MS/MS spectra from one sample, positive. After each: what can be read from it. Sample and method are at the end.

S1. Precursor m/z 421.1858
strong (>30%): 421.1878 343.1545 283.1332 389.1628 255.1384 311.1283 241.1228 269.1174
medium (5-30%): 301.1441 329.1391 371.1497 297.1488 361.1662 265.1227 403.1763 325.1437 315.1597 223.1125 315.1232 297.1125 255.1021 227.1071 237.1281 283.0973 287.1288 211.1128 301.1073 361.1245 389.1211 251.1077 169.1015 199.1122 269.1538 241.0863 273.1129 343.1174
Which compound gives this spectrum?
Likely formula C22H28O8 ([M+H]+, ion C22H29O8+). Confidence 0.91. Retention time: 452 s.
Peak formulas, by exact mass: 169.1015 = C13H13+; 199.1122 = C14H15O+; 211.1128 = C15H15O+; 223.1125 = C16H15O+; 227.1071 = C15H15O2+; 237.1281 = C17H17O+; 241.0863 = C15H13O3+; 241.1228 = C16H17O2+; 255.1021 = C16H15O3+; 255.1384 = C17H19O2+; 269.1174 = C17H17O3+; 269.1538 = C18H21O2+; 273.1129 = C16H17O4+; 283.1332 = C18H19O3+; 287.1288 = C17H19O4+; 297.1488 = C19H21O3+; 301.1073 = C17H17O5+; 301.1441 = C18H21O4+; 311.1283 = C19H19O4+; 315.1232 = C18H19O5+; 315.1597 = C19H23O4+; 325.1437 = C20H21O4+ (C2H8O4 lost); 329.1391 = C19H21O5+ (C3H8O3 lost); 343.1174 = C19H19O6+ (C3H10O2 lost); 343.1545 = C20H23O5+ (C2H6O3 lost); 361.1662 = C20H25O6+ (C2H4O2 lost); 371.1497 = C21H23O6+ (CH6O2 lost); 403.1763 = C22H27O7+ (H2O lost); 421.1878 = C22H29O8+ precursor

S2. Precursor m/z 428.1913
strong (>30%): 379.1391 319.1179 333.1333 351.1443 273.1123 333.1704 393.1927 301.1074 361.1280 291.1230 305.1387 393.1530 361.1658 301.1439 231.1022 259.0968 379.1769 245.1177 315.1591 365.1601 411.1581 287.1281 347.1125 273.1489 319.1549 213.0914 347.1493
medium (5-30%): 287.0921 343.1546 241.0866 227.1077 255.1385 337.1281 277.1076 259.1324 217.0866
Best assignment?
Likely formula C20H26O9 ([M+NH4]+, ion C20H30NO9+). Confidence 0.96. Retention time: 450 s.
Peak formulas, by exact mass: 213.0914 = C14H13O2+; 217.0866 = C13H13O3+; 227.1077 = C15H15O2+; 231.1022 = C14H15O3+; 245.1177 = C15H17O3+; 255.1385 = C17H19O2+; 259.1324 = C16H19O3+; 273.1489 = C17H21O3+; 277.1076 = C15H17O5+; 287.1281 = C17H19O4+; 291.1230 = C16H19O5+; 301.1074 = C17H17O5+; 301.1439 = C18H21O4+; 305.1387 = C17H21O5+; 315.1591 = C19H23O4+; 319.1179 = C17H19O6+; 319.1549 = C18H23O5+; 333.1333 = C18H21O6+ (C2H9NO3 lost); 333.1704 = C19H25O5+ (CH5NO4 lost); 337.1281 = C17H21O7+ (C3H9NO2 lost); 347.1125 = C18H19O7+ (C2H11NO2 lost); 347.1493 = C19H23O6+ (CH7NO3 lost); 351.1443 = C18H23O7+ (C2H7NO2 lost); 361.1280 = C19H21O7+ (CH9NO2 lost); 365.1601 = C19H25O7+ (CH5NO2 lost); 379.1391 = C19H23O8+ (CH7NO lost)

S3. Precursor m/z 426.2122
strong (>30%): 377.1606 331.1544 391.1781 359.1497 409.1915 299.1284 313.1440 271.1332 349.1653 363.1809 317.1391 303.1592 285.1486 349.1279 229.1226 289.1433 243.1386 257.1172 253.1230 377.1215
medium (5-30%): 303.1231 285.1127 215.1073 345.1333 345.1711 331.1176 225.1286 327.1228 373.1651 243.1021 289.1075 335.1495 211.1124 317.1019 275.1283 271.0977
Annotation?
Likely formula C21H28O8 ([M+NH4]+, ion C21H32NO8+). Confidence 0.97. Retention time: 452 s.
Peak formulas, by exact mass: 211.1124 = C15H15O+; 215.1073 = C14H15O2+; 225.1286 = C16H17O+; 229.1226 = C15H17O2+; 243.1386 = C16H19O2+; 275.1283 = C16H19O4+; 285.1486 = C18H21O3+; 289.1433 = C17H21O4+; 299.1284 = C18H19O4+; 303.1592 = C18H23O4+; 313.1440 = C19H21O4+; 317.1391 = C18H21O5+; 327.1228 = C19H19O5+ (C2H13NO3 lost); 331.1176 = C18H19O6+ (C3H13NO2 lost); 331.1544 = C19H23O5+ (C2H9NO3 lost); 335.1495 = C18H23O6+ (C3H9NO2 lost); 345.1333 = C19H21O6+ (C2H11NO2 lost); 345.1711 = C20H25O5+ (CH7NO3 lost); 349.1279 = C18H21O7+ (C3H11NO lost); 349.1653 = C19H25O6+ (C2H7NO2 lost); 359.1497 = C20H23O6+ (CH9NO2 lost); 363.1809 = C20H27O6+ (CH5NO2 lost); 373.1651 = C21H25O6+ (2 H2O + NH3 lost); 377.1606 = C20H25O7+ (CH7NO lost)

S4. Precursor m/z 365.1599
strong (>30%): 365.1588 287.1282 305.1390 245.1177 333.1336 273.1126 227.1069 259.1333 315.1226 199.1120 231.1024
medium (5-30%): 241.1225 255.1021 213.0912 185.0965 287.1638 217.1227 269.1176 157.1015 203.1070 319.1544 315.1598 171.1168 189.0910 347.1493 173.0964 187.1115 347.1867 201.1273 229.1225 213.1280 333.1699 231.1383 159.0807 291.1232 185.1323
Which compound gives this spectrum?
Composition C19H25O7+; not identified further. Confidence 1.00. Retention time: 451 s.
Peak formulas, by exact mass: 157.1015 = C12H13+; 159.0807 = C11H11O+; 171.1168 = C13H15+; 173.0964 = C12H13O+; 185.0965 = C13H13O+; 185.1323 = C14H17+; 187.1115 = C13H15O+; 189.0910 = C12H13O2+; 199.1120 = C14H15O+; 201.1273 = C14H17O+; 203.1070 = C13H15O2+; 213.0912 = C14H13O2+; 213.1280 = C15H17O+; 217.1227 = C14H17O2+; 227.1069 = C15H15O2+; 229.1225 = C15H17O2+; 231.1024 = C14H15O3+; 231.1383 = C15H19O2+; 241.1225 = C16H17O2+; 245.1177 = C15H17O3+; 255.1021 = C16H15O3+; 259.1333 = C16H19O3+; 269.1176 = C17H17O3+ (C2H8O4 lost); 273.1126 = C16H17O4+ (C3H8O3 lost); 287.1282 = C17H19O4+ (C2H6O3 lost); 287.1638 = C18H23O3+ (CH2O4 lost); 291.1232 = C16H19O5+ (C3H6O2 lost); 305.1390 = C17H21O5+ (C2H4O2 lost); 315.1226 = C18H19O5+ (CH6O2 lost); 319.1544 = C18H23O5+ (CH2O2 lost); 333.1336 = C18H21O6+ (CH4O lost); 347.1493 = C19H23O6+ (H2O lost); 365.1588 = C19H25O7+ precursor

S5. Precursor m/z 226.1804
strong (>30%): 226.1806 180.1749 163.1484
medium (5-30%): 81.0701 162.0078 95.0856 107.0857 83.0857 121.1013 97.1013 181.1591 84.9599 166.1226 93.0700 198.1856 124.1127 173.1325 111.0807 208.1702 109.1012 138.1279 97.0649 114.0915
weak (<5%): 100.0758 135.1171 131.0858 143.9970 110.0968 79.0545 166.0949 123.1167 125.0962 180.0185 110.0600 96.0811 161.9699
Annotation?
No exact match. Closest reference: Brassylic acid, O=C(O)CCCCCCCCCCCC(=O)O ([M+H-H2O]+ 227.1642), shifted by -0.9840 (+HN -O). Ion formula C13H24NO2+. The link is tentative. Retention time: 451 s.
Peak formulas, by exact mass: 79.0545 = C6H7+; 81.0701 = C6H9+; 83.0857 = C6H11+; 93.0700 = C7H9+; 95.0856 = C7H11+; 96.0811 = C6H10N+; 97.0649 = C6H9O+; 97.1013 = C7H13+; 100.0758 = C5H10NO+; 107.0857 = C8H11+; 109.1012 = C8H13+; 110.0968 = C7H12N+; 111.0807 = C7H11O+; 114.0915 = C6H12NO+; 121.1013 = C9H13+; 123.1167 = C9H15+; 124.1127 = C8H14N+; 125.0962 = C8H13O+; 131.0858 = C10H11+ (C3H13NO2 lost); 135.1171 = C10H15+ (C3H9NO2 lost); 138.1279 = C9H16N+ (C4H8O2 lost); 163.1484 = C12H19+ (CH5NO2 lost); 173.1325 = C13H17+ (2 H2O + NH3 lost); 180.1749 = C12H22N+ (CH2O2 lost); 181.1591 = C12H21O+ (CH3NO lost); 208.1702 = C13H22NO+ (H2O lost); 226.1806 = C13H24NO2+ precursor

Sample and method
Source given for the study: environmental samples
Instrument: Q Exactive
Preparation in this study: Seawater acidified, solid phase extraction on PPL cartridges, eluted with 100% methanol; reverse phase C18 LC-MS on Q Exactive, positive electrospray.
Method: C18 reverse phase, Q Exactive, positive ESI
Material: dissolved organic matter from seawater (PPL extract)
Extract: solid phase extraction (PPL), methanol
Setting: Station M
Study: Lab ETNP 2017 and 2018
Keywords: DOM, marine metabolomes
Repository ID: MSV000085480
